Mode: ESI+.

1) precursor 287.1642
287.1648/100.0 <precursor>
269.1543/24.3 <C18H21O2+>
269.1257/9.7
245.1534/15.4 <C16H21O2+>
241.1577/12.5 <C17H21O+>
229.1221/10.5 <C15H17O2+>
227.1429/23.7 <C16H19O+>
217.0859/43.9 <C13H13O3+>
185.0960/9.7 <C13H13O+>
173.0959/14.3 <C12H13O+>
157.0648/9.6 <C11H9O+>
145.1012/10.4
95.0855/10.2 <C7H11+>
81.0700/9.5 <C6H9+>
Best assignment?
The ion is C18H23O3+. RT 437 s.

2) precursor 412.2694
394.2586/11.7 <C22H36NO5+>
376.2481/64.1 <C22H34NO4+>
348.2532/10.8 <C21H34NO3+>
330.2426/8.7 <C21H32NO2+>
307.2264/6.2 <C19H31O3+>
289.2161/100.0 <C19H29O2+>
271.2052/6.1 <C19H27O+>
261.2212/17.5 <C18H29O+>
177.1272/5.6 <C12H17O+>
163.1116/7.8 <C11H15O+>
135.0803/5.5
107.0855/8.0 <C8H11+>
106.0498/25.8 <C3H8NO3+>
105.0698/5.2 <C8H9+>
Which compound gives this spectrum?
Likely formula C22H37NO6 ([M+H]+, ion C22H38NO6+). RT 430 s.

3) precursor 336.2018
219.1225/4.7 <C10H19O5+>
201.1118/10.2 <C10H17O4+>
183.1013/7.1 <C10H15O3+>
119.0701/8.5 <C5H11O3+>
101.0596/100.0 <C5H9O2+>
83.0492/47.6 <C5H7O+>
What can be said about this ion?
The ion is C15H30NO7+. RT 440 s.

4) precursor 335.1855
335.1839/100.0 <precursor>
317.2117/49.5
317.1745/62.6 <C19H25O4+>
145.1012/47.2
133.1010/55.6
123.0804/47.9
121.1011/48.1
119.0855/50.9 <C9H11+>
109.1012/65.4 <C8H13+>
109.0648/48.4 <C7H9O+>
107.0855/74.2 <C8H11+>
95.0855/53.6 <C7H11+>
93.0699/54.3 <C7H9+>
81.0700/51.6 <C6H9+>
What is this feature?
The ion is C19H27O5+. RT 441 s.

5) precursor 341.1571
341.1570/100.0 <precursor>
253.1800/1.5
241.1045/51.3 <C10H18NaO5+>
223.0940/28.6 <C10H16NaO4+>
147.1167/2.1 <C11H15+>
145.1011/1.4
141.0521/6.9 <C5H10NaO3+>
137.0960/2.1 <C9H13O+>
123.0416/2.3 <C5H8NaO2+>
121.1011/1.7
109.1012/1.7
107.0855/2.0
95.0854/1.5
81.0700/1.6
Which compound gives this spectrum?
Likely formula C15H26O7 ([M+Na]+, ion C15H26NaO7+). RT 441 s.

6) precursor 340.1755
263.1277/100.0 <C15H19O4+>
245.1171/18.1 <C15H17O3+>
221.1172/37.6 <C13H17O3+>
205.0858/6.2 <C12H13O3+>
203.1064/33.8 <C13H15O2+>
187.0752/6.5 <C12H11O2+>
175.1116/11.1 <C12H15O+>
153.0909/8.5 <C9H13O2+>
137.0232/16.0 <C7H5O3+>
135.0803/8.3
125.0960/8.0 <C8H13O+>
111.0804/6.0 <C7H11O+>
109.1011/8.1 <C8H13+>
107.0854/6.5 <C8H11+>
Which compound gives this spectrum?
Likely formula C17H22O6 ([M+NH4]+, ion C17H26NO6+). RT 430 s.

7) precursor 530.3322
530.3321/79.6 <precursor>
512.3215/88.7 <C27H46NO8+>
494.3111/16.8 <C27H44NO7+>
277.1796/3.1
236.1492/100.0 <C10H22NO5+>
231.1743/1.5
200.1282/1.6
162.1127/1.5
144.1019/11.3 <C7H14NO2+>
137.0596/8.8 <C8H9O2+>
113.0595/1.3
111.0441/1.6
84.0809/2.5
81.0700/1.5
Which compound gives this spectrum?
Ion formula probably C27H48NO9+. RT 435 s.

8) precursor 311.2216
311.2191/20.8 <precursor>
293.2093/77.7
275.1991/20.6
153.1273/28.3 <C10H17O+>
137.0960/28.2 <C9H13O+>
123.0804/27.3
113.0960/87.1 <C7H13O+>
109.1011/31.7 <C8H13+>
107.0855/20.2 <C8H11+>
95.0855/100.0 <C7H11+>
87.0805/18.7 <C5H11O+>
85.0648/16.5 <C5H9O+>
83.0857/22.5 <C6H11+>
81.0700/18.1 <C6H9+>
Best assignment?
The ion is C18H31O4+. RT 436 s.

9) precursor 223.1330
223.1325/91.3 <precursor>
205.1223/63.4 <C13H17O2+>
181.1221/30.2
177.1273/43.4 <C12H17O+>
165.0910/35.4
163.1117/93.5 <C11H15O+>
145.1011/38.9
135.1167/100.0 <C10H15+>
121.1011/34.6
119.0855/28.0 <C9H11+>
107.0855/68.3 <C8H11+>
95.0855/31.5 <C7H11+>
93.0699/42.9 <C7H9+>
81.0700/31.4 <C6H9+>
Annotation?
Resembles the [M+H-H2O]+ spectrum of 2-(6-hydroxy-6-methyloctyl)-2H-furan-5-one (CCC(C)(O)CCCCCC1C=CC(=O)O1, m/z 209.1536); the precursor differs by +O -H2. (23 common, 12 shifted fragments) Ion formula C13H19O3+. The scaffold is a hypothesis. RT 440 s.

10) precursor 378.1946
378.1943/11.6 <precursor>
360.1839/5.4 <C17H30NO5S+>
314.1961/100.0 <C16H28NO5+>
296.1855/8.3 <C16H26NO4+>
268.1906/30.5 <C15H26NO3+>
166.0532/45.1 <C5H12NO3S+>
160.0604/14.8 <C6H10NO4+>
149.1325/5.0 <C11H17+>
149.0267/6.1 <C5H9O3S+>
137.1324/12.7 <C10H17+>
102.0549/7.3 <C4H8NO2+>
95.0855/25.6 <C7H11+>
81.0700/23.0 <C6H9+>
75.0265/7.5 <C3H7S+>
Annotation?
Likely formula C17H31NO6S ([M+H]+, ion C17H32NO6S+). Likely class: Carboxylic acids and derivatives. RT 426 s.

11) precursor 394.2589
377.1577/10.6
376.2496/51.1
359.1852/13.1
330.2431/9.5 <C21H32NO2+>
289.2160/100.0 <C19H29O2+>
261.2210/17.4 <C18H29O+>
163.1117/10.3 <C11H15O+>
135.0802/12.9
119.0855/9.7 <C9H11+>
107.0854/12.1 <C8H11+>
106.0498/29.0 <C3H8NO3+>
95.0855/11.9 <C7H11+>
93.0699/9.1 <C7H9+>
81.0700/10.0 <C6H9+>
What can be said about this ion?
Likely formula C22H35NO5 ([M+H]+, ion C22H36NO5+). RT 431 s.

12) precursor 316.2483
316.2503/44.3 <precursor>
299.2211/13.6 <C17H31O4+>
298.2375/16.3 <C17H32NO3+>
218.1751/19.1 <C11H24NO3+>
200.1644/100.0 <C11H22NO2+>
182.1539/48.5 <C11H20NO+>
165.1273/14.2 <C11H17O+>
147.1167/30.0 <C11H15+>
123.1168/12.7 <C9H15+>
121.1011/9.0
119.0855/9.2 <C9H11+>
105.0699/9.6 <C8H9+>
99.0804/11.8 <C6H11O+>
81.0700/21.2 <C6H9+>
What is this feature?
The ion is C17H34NO4+. RT 431 s.

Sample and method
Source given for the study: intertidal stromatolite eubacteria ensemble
MS platform: Q Exactive
Study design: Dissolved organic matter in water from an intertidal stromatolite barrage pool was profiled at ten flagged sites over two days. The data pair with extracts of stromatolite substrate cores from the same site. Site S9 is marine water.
This injection: method: C18 reverse phase, positive ESI, Q Exactive; site: S7; material: pool water (dissolved organic matter); setting: stromatolite barrage pool; extract: methanol (100%)
Title: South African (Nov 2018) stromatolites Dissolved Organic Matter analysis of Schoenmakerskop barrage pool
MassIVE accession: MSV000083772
